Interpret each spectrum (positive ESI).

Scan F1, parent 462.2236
462.2229/5[precursor]  405.1535/5
404.1522/22  403.1490/100[C16H29NaO8P+ loss of C3H9N]
359.1233/7[C14H25NaO7P+]  279.1558/16
257.1747/9[C14H25O4+]  188.0717/8[C11H10NO2+]
184.0744/11  159.0929/5
146.9823/23[C2H5NaO4P+]  120.0811/11[C8H10N+]
104.1078/27[C5H14NO+]  86.0967/7[C5H12N+]
-> Likely formula C19H38NO8P ([M+Na]+, ion C19H38NNaO8P+). Class: Glycerophospholipids. It comes off at 4.5 min.
Ranked candidates for C19H38NO8P [M+Na]+: CCCCCCC(=O)OC(COC(=O)CCC)COP(=O)([O-])OCC[N+](C)(C)C (0.09); something else (0.91)

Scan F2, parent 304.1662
188.0713/22[C11H10NO2+]  170.0606/22[C11H8NO+]
160.0954/12  159.0921/100[C10H11N2+]
156.0769/5[C6H10N3O2+]  146.0610/7[C9H8NO+]
144.0810/9[C10H10N+]  142.0658/11[C10H8N+]
133.0846/5  132.0813/39[C9H10N+]
130.0654/15[C9H8N+]  116.0708/8[C5H10NO2+]
114.0555/7[C5H8NO2+]  110.0719/5[C5H8N3+]
-> Likely formula C16H21N3O3 ([M+H]+, ion C16H22N3O3+). Class: Carboxylic acids and derivatives. It comes off at 3.7 min.
Ranked candidates for C16H21N3O3 [M+H]+: Val-trp, CC(C)C(N)C(=O)NC(Cc1c[nH]c2ccccc12)C(=O)O (0.14); tryptophylvaline, CC(C)C(NC(=O)C(N)Cc1c[nH]c2ccccc12)C(=O)O (0.10); something else (0.76)

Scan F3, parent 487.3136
261.1444/9[C11H21N2O5+]  244.1375/12
243.1346/82[C11H19N2O4+]  227.1763/32[C12H23N2O2+]
215.1397/15[C10H19N2O3+]  200.1843/13
199.1811/100[C11H23N2O+]  198.1319/8
197.1293/77[C10H17N2O2+]  184.0736/8
132.1023/18[C6H14NO2+]  129.0665/7[C5H9N2O2+]
120.0813/6[C8H10N+]  86.0969/73[C5H12N+]
-> Likely formula C23H42N4O7 ([M+H]+, ion C23H43N4O7+). It comes off at 4.1 min.

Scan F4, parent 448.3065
448.3062/100[precursor]  432.3017/2
431.2986/16  430.2957/52[C26H40NO4+ loss of H2O]
402.3028/3[C25H40NO3+ loss of CH2O2]  184.0727/3
-> The ion is C26H42NO5+. It comes off at 5.6 min.

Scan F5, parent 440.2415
440.2408/11[precursor]  185.0773/7
184.0740/100[C5H15NO4P+]  125.0004/9[C2H6O4P+]
104.1074/26[C5H14NO+]  86.0970/7[C5H12N+]
-> Lipid PC 11:0 (C19H38NO8P, [M+H]+); chains and positions are not fixed. It comes off at 4.4 min.

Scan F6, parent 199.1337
163.1133/19[C11H15O+ loss of 2 H2O]  145.1009/19[C11H13+ loss of 3 H2O]
135.0803/56[C9H11O+ loss of C2H8O2]  125.0602/94[C7H9O2+ loss of C4H10O]
123.0810/11[C8H11O+ loss of C3H8O2]  119.0850/10[C9H11+ loss of C2H8O3]
111.0445/100[C6H7O2+ loss of C5H12O]  109.0654/10[C7H9O+ loss of C4H10O2]
107.0855/35[C8H11+ loss of C3H8O3]  105.0705/20[C8H9+ loss of C3H10O3]
97.0654/62[C6H9O+]  93.0700/14[C7H9+]
91.0546/26[C7H7+]  83.0487/13[C5H7O+]
-> Likely formula C11H18O3 ([M+H]+, ion C11H19O3+). It comes off at 5.4 min.

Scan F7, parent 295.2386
295.2376/34[precursor]  278.2119/16[C17H28NO2+ loss of NH3]
251.2479/24[C16H31N2+ loss of CO2]  234.2220/26[C16H28N+ loss of CH3NO2]
232.2069/15[C16H26N+ loss of CH5NO2]  208.1343/15[C12H18NO2+ loss of C5H13N]
166.1594/100[C11H20N+]  164.1437/51[C11H18N+]
163.1353/16[C11H17N+•]  162.1293/32
148.1129/22[C10H14N+]  108.0814/26[C7H10N+]
96.0808/30[C6H10N+]  86.0967/18[C5H12N+]
-> The ion is C17H31N2O2+. It comes off at 4.8 min.

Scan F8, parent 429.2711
230.1583/13  229.1552/100[C11H21N2O3+]
215.1398/5[C10H19N2O3+]  201.1240/4[C9H17N2O3+]
183.1497/5[C10H19N2O+]  174.1318/5
173.1291/45[C8H17N2O2+]  128.1074/5[C7H14NO+]
101.0711/4[C4H9N2O+]
-> Likely formula C20H36N4O6 ([M+H]+, ion C20H37N4O6+). It comes off at 3.7 min.
Ranked candidates for C20H36N4O6 [M+H]+: CCC(C)C(NC(=O)C1CCCN1C(=O)C(NC(=O)C(N)C(C)O)C(C)C)C(=O)O (in silico) (0.07); CC(C)CC(NC(=O)C1CCCN1C(=O)C(NC(=O)C(N)C(C)O)C(C)C)C(=O)O (in silico) (0.06); something else (0.87)

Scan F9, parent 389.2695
353.2500/10[C24H33O2+ loss of 2 H2O]  335.2374/12[C24H31O+ loss of 3 H2O]
278.1830/7  277.1808/24[C17H25O3+]
249.1852/11[C16H25O2+]  231.1740/8[C16H23O+]
227.1450/6[C16H19O+]  175.1121/10[C12H15O+]
159.1155/8  147.1174/8[C11H15+]
145.1016/6[C11H13+]  137.0602/100[C8H9O2+]
131.0873/7  111.0446/7[C6H7O2+]
-> The ion is C24H37O4+. It comes off at 5.3 min.

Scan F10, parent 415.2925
282.8619/14  273.1721/20[C14H25O5+]
255.1592/12[C14H23O4+]  245.1866/14[C12H25N2O3+]
217.1391/10  199.1807/9[C11H23N2O+]
187.1086/10[C8H15N2O3+]  184.0747/18[C10H8N4+•]
171.1148/28  144.1221/9
143.1187/88[C7H15N2O+]  132.1000/7
120.0818/21[C8H10N+]  86.0967/100[C5H12N+]
-> Likely formula C20H38N4O5 ([M+H]+, ion C20H39N4O5+). It comes off at 4.3 min.

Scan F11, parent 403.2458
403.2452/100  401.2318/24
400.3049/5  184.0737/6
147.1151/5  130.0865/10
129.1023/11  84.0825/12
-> Unknown. It comes off at 5.6 min.

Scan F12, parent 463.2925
291.1968/17[C18H27O3+]  237.1222/34
233.1648/14[C14H21N2O+]  230.0774/19[C8H12N3O5+]
227.1738/12  215.1392/12[C10H19N2O3+]
199.1808/67[C11H23N2O+]  187.1461/21
184.0744/12  169.1346/11[C9H17N2O+]
159.0926/19[C10H11N2+]  120.0808/100[C8H10N+]
116.0713/13[C5H10NO2+]  86.0968/78[C5H12N+]
-> Likely formula C24H38N4O5 ([M+H]+, ion C24H39N4O5+). Class: Polypeptides. It comes off at 4.2 min.

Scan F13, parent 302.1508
285.1237/5[C16H17N2O3+ loss of NH3]  170.0607/20[C11H8NO+]
160.0947/10  159.0923/100[C10H11N2+]
144.0811/10[C10H10N+]  142.0658/9
132.0813/38[C9H10N+]  130.0656/13
125.0710/4  116.0708/7
114.0552/8
-> C16H19N3O3, [M+H]+: trp-pro or an isomer (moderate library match). NC(Cc1c[nH]c2ccccc12)C(=O)N1CCCC1C(=O)O. Compound class: Organic acids and derivatives > Carboxylic acids and derivatives. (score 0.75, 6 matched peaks). It comes off at 3.8 min.

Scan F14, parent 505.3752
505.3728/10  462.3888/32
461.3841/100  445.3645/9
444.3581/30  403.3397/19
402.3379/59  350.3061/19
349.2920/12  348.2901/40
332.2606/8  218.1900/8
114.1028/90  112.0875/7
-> No annotation. It comes off at 5.5 min.

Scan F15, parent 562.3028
334.1559/7[C20H20N3O2+]  306.1613/15[C19H20N3O+]
304.1661/6[C16H22N3O3+]  261.1595/12
233.1645/15  230.1577/14
229.1555/100[C11H21N2O3+]  205.0980/9[C11H13N2O2+]
188.0718/8[C11H10NO2+]  187.0874/6[C11H11N2O+]
175.0872/37[C10H11N2O+]  159.0924/21[C10H11N2+]
120.0813/20[C8H10N+]  86.0967/5[C5H12N+]
-> Likely formula C31H39N5O5 ([M+H]+, ion C31H40N5O5+). It comes off at 4.5 min.

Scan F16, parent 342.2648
342.2652/22[precursor]  283.1906/19[C16H27O4+ loss of C3H9N]
199.1696/7[C12H23O2+]  181.1587/8[C12H21O+]
157.0499/16[C7H9O4+]  144.1029/12[C7H14NO2+]
85.0290/100[C4H5O2+]
-> Fragments are those of a acylcarnitine. Mass fits CAR 12:1, C19H35NO4, as [M+H]+. It comes off at 5.3 min.

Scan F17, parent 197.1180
181.1017/5  137.0594/46[C8H9O2+ loss of C3H8O]
131.0833/5  128.0621/4
127.0389/10[C6H7O3+ loss of C5H10]  125.0601/20[C7H9O2+ loss of C4H8O]
109.0660/6[C7H9O+ loss of C4H8O2]  99.0443/6[C5H7O2+ loss of C6H10O]
91.0549/100[C7H7+]  81.0711/5[C6H9+]
79.0562/6
-> The ion is C11H17O3+. It comes off at 4.0 min.
Ranked candidates for C11H16O3 [M+H]+: 7R-hydroxymucidone, CC(C)Cc1ccc(C(C)O)oc1=O (0.11); 2-Hexyl-3-methylmaleic Anhydride, CCCCCCC1=C(C)C(=O)OC1=O (0.03); Trichocyalide B, CC=CCCC(O)C1=C(C)C(=O)OC1 (0.03); something else (0.83)

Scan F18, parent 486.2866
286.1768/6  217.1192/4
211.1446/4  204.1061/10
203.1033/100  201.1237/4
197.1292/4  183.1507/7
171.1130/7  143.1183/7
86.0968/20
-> No annotation. It comes off at 3.8 min.

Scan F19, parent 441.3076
326.2064/4  230.1585/12
229.1552/100[C11H21N2O3+]  216.1426/7
215.1397/65[C10H19N2O3+]  211.1448/5[C11H19N2O2+]
199.1807/11[C11H23N2O+]  187.1448/34[C9H19N2O2+]
185.1652/8[C10H21N2O+]  183.1497/12[C10H19N2O+]
169.1340/4[C9H17N2O+]  116.0704/6[C5H10NO2+]
86.0967/24[C5H12N+]
-> Likely formula C22H40N4O5 ([M+H]+, ion C22H41N4O5+). It comes off at 4.0 min.

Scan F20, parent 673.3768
542.2822/10[C24H40N5O9+]  429.1989/11[C18H29N4O8+]
413.2413/15  301.1594/16
300.1562/97[C13H22N3O5+]  243.1348/62[C11H19N2O4+]
229.1549/20[C11H21N2O3+]  219.1135/11[C12H15N2O2+]
215.1396/29[C10H19N2O3+]  197.1292/18[C10H17N2O2+]
171.1134/100[C8H15N2O2+]  143.1188/56[C7H15N2O+]
102.0552/19[C4H8NO2+]  86.0971/17[C5H12N+]
-> Likely formula C30H52N6O11 ([M+H]+, ion C30H53N6O11+). Class: Carboxylic acids and derivatives. It comes off at 4.3 min.

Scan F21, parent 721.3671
721.3666/100[precursor]  472.2758/8
461.2496/10  390.2142/22
389.1824/19[C19H25N4O5+]  333.1920/27
332.1611/43[C17H22N3O4+]  276.1343/9[C14H18N3O3+]
262.1270/15  261.1239/94[C14H17N2O3+]
257.1624/22[C11H21N4O3+]  186.1245/79[C8H16N3O2+]
129.1027/87[C6H13N2O+]  120.0813/65[C8H10N+]
-> Likely formula C36H48N8O8 ([M+H]+, ion C36H49N8O8+). It comes off at 4.2 min.

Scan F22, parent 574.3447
356.2191/34[C17H30N3O5+]  348.1766/17[C14H26N3O7+]
328.2233/10[C16H30N3O4+]  243.1347/22[C11H19N2O4+]
231.0980/44[C9H15N2O5+]  229.1196/18[C10H17N2O4+]
227.1763/67[C12H23N2O2+]  215.1398/34[C10H19N2O3+]
203.1035/38[C8H15N2O4+]  200.1841/13
199.1812/100[C11H23N2O+]  197.1297/16[C10H17N2O2+]
120.0813/12[C8H10N+]  86.0970/40[C5H12N+]
-> Likely formula C26H47N5O9 ([M+H]+, ion C26H48N5O9+). It comes off at 3.9 min.

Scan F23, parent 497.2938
464.2836/39  417.3358/23[C27H45O3+ loss of SO3]
400.3296/28  399.3267/100[C27H43O2+ loss of H2O4S]
339.2683/21[C24H35O+]  321.2591/10[C24H33+]
215.1803/14[C16H23+]  208.0648/10
201.1642/13[C15H21+]  161.1331/10[C12H17+]
159.1177/14[C12H15+]  147.1169/11[C11H15+]
145.1016/11[C11H13+]  126.0224/20
-> 5b-Cyprinol sulfate, CC(CCCC(CO)COS(=O)(=O)O)C1CCC2C3C(O)CC4CC(O)CCC4(C)C3CC(O)C12C or a close isomer (C27H48O8S, [M+H-2H2O]+). Class: Steroids and steroid derivatives. It comes off at 5.5 min.
Ranked candidates for C27H48O8S [M+H-2H2O]+: 5b-Cyprinol sulfate, CC(CCCC(CO)COS(=O)(=O)O)C1CCC2C3C(O)CC4CC(O)CCC4(C)C3CC(O)C12C (0.29); something else (0.71)

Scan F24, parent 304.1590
304.1576/30[precursor]  286.1470/17[C14H24NO3S+ loss of H2O]
258.1529/41[C13H24NO2S+ loss of CH2O2]  241.1433/15
240.1420/95[C13H22NOS+ loss of CH2O2 + H2O]  223.1145/22
200.1661/11[C11H22NO2+]  182.1545/100[C11H20NO+]
147.1170/10[C11H15+]  135.1176/9[C10H15+]
121.1013/10[C9H13+]  97.0109/15[C5H5S+]
95.0858/9[C7H11+]  93.0695/12[C7H9+]
-> Likely formula C14H25NO4S ([M+H]+, ion C14H26NO4S+). Class: Carboxylic acids and derivatives. It comes off at 4.4 min.
Ranked candidates for C14H25NO4S [M+H]+: O=C(O)CCCCCCCCCC1NC(C(=O)O)CS1 (in silico) (0.15); something else (0.85)

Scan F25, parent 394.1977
258.1473/8  249.1241/15[C13H17N2O3+]
229.1196/14[C10H17N2O4+]  201.1247/11[C9H17N2O3+]
183.1146/20  136.0763/11[C8H10NO+]
129.1033/24[C6H13N2O+]  121.0852/7
120.0811/100[C8H10N+]  110.0722/6[C5H8N3+]
102.0557/10[C4H8NO2+]  86.0968/24[C5H12N+]
84.0809/14[C5H10N+]  84.0445/9[C4H6NO+]
-> Likely formula C19H27N3O6 ([M+H]+, ion C19H28N3O6+). It comes off at 3.9 min.
Ranked candidates for C19H27N3O6 [M+H]+: Phe-Glu-Val, CC(C)C(NC(=O)C(CCC(=O)O)NC(=O)C(N)Cc1ccccc1)C(=O)O (0.45); Glu-Phe-Val, CC(C)C(NC(=O)C(Cc1ccccc1)NC(=O)C(N)CCC(=O)O)C(=O)O (0.07); something else (0.48)

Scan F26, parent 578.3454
578.3457/6[precursor]  561.3389/17
560.3344/37[C28H51NO8P+ loss of H2O]  542.3234/5
303.2329/5  185.0779/6
184.0740/100[C5H15NO4P+]  104.1076/32[C5H14NO+]
86.0970/5[C5H12N+]
-> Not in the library, but it fragments like LPC 18:2 offset by +58.0055 = +C2H2O2. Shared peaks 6, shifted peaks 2. So [M+H]+ of C28H52NO9P. The scaffold is a hypothesis. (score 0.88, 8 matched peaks). It comes off at 4.9 min.

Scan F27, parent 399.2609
230.1589/11  229.1554/100[C11H21N2O3+]
215.1382/6  183.1496/7[C10H19N2O+]
171.1136/15[C8H15N2O2+]  170.0600/5[C11H8NO+]
159.0919/10[C10H11N2+]  157.0970/5[C7H13N2O2+]
143.1183/58[C7H15N2O+]  132.1027/7[C6H14NO2+]
129.1026/17[C6H13N2O+]  120.0806/10[C8H10N+]
116.0711/13[C5H10NO2+]  86.0970/37[C5H12N+]
-> Likely formula C19H34N4O5 ([M+H]+, ion C19H35N4O5+). It comes off at 4.0 min.
Ranked candidates for C19H34N4O5 [M+H]+: CCC(C)C(NC(=O)C1CCCN1C(=O)C(NC(=O)C(C)N)C(C)C)C(=O)O (0.12); something else (0.88)

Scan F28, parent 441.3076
230.1586/13  229.1554/100[C11H21N2O3+]
215.1398/17[C10H19N2O3+]  187.1451/12[C9H19N2O2+]
185.1655/12[C10H21N2O+]  183.1499/8[C10H19N2O+]
86.0966/14[C5H12N+]
-> Likely formula C22H40N4O5 ([M+H]+, ion C22H41N4O5+). It comes off at 4.0 min.

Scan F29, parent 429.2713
230.1575/13  229.1551/100[C11H21N2O3+]
215.1397/10[C10H19N2O3+]  201.1239/7[C9H17N2O3+]
199.1087/5[C9H15N2O3+]  197.1298/5[C10H17N2O2+]
187.1445/6[C9H19N2O2+]  181.0975/5[C9H13N2O2+]
173.1288/14[C8H17N2O2+]  171.1128/8[C8H15N2O2+]
129.1030/11[C6H13N2O+]  128.1080/9[C7H14NO+]
120.0808/5[C8H10N+]  86.0966/23[C5H12N+]
-> Likely formula C20H36N4O6 ([M+H]+, ion C20H37N4O6+). It comes off at 3.7 min.
Ranked candidates for C20H36N4O6 [M+H]+: CCC(C)C(NC(=O)C1CCCN1C(=O)C(NC(=O)C(N)C(C)O)C(C)C)C(=O)O (in silico) (0.07); CC(C)CC(NC(=O)C1CCCN1C(=O)C(NC(=O)C(N)C(C)O)C(C)C)C(=O)O (in silico) (0.06); something else (0.87)

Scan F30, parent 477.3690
477.3686/100[precursor]  475.3466/8
460.3451/5[C28H46NO4+ loss of NH3]  459.3580/5[C28H47N2O3+ loss of H2O]
434.3805/6  433.3793/21[C27H49N2O2+ loss of CO2]
432.3472/15[C27H46NO3+ loss of CH3NO]  416.3509/8
399.3260/32[C27H43O2+ loss of CH6N2O2]  350.3057/15[C22H40NO2+]
349.2938/6  348.2903/19[C22H38NO2+]
292.2283/5[C18H30NO2+]  140.0394/6
-> Formula C28H48N2O4 ([M+H]+), rings plus double bonds: 6. No structure assigned. It comes off at 5.5 min.

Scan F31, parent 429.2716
230.1584/13  229.1556/100[C11H21N2O3+]
215.1401/5[C10H19N2O3+]  201.1242/8[C9H17N2O3+]
183.1502/6[C10H19N2O+]  174.1322/6
173.1293/53[C8H17N2O2+]  129.1030/4[C6H13N2O+]
128.1075/7[C7H14NO+]  101.0715/6[C4H9N2O+]
86.0971/7[C5H12N+]
-> Likely formula C20H36N4O6 ([M+H]+, ion C20H37N4O6+). It comes off at 3.8 min.
Ranked candidates for C20H36N4O6 [M+H]+: CCC(C)C(NC(=O)C1CCCN1C(=O)C(NC(=O)C(N)C(C)O)C(C)C)C(=O)O (in silico) (0.07); CC(C)CC(NC(=O)C1CCCN1C(=O)C(NC(=O)C(N)C(C)O)C(C)C)C(=O)O (in silico) (0.06); something else (0.87)

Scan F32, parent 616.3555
540.0051/6  485.2622/6[C22H37N4O8+]
374.2296/7[C17H32N3O6+]  356.2191/10[C17H30N3O5+]
316.1293/6[C16H18N3O4+]  284.1991/6
261.1451/7[C11H21N2O5+]  244.1376/14
243.1348/100[C11H19N2O4+]  229.1565/5[C11H21N2O3+]
216.1441/6  215.1400/48[C10H19N2O3+]
197.1301/9[C10H17N2O2+]  86.0966/22[C5H12N+]
-> Likely formula C28H49N5O10 ([M+H]+, ion C28H50N5O10+). It comes off at 4.3 min.

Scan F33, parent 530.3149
495.2975/29  494.2930/77[C27H44NO5S+ loss of 2 H2O]
397.3109/10  379.3000/11
340.2732/8  339.2695/30[C24H35O+]
321.2584/12[C24H33+]  238.0756/12[C8H16NO5S+]
215.1799/12[C16H23+]  201.1641/16[C15H21+]
175.1491/10[C13H19+]  161.1327/10[C12H17+]
156.0331/100[C3H10NO4S+]  138.0220/14[C3H8NO3S+]
-> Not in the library, but it fragments like a known compound (CC(CCC(=O)NC(CCS(=O)(=O)O)C(=O)O)C1CCC2C3C(O)CC4CC(O)CCC4(C)C3CCC12C) offset by -27.9949 = -CO. (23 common, 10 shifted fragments) Likely C27H47NO7S, observed as [M+H]+. Treat the relationship as a lead only. It comes off at 5.2 min.

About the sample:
Sample origin: Kyphosus
Mass spectrometer: maXis
Study design: Untargeted LC-MS/MS of digesta from gut subsections of Kyphosus fish (stomach, midgut, hindgut, pyloric caeca) to describe how gut metabolomes change along the gastrointestinal tract. The design is observational, with five fish sampled at several gut positions, paired with 16S microbiota profiling.
Gut section: midgut 2
Method: polar C18, ESI positive, DDA, maXis HD
Extract: 50% MeOH/H2O
Material: gut digesta
Dataset: Fishgut Samples from Kona June 2019
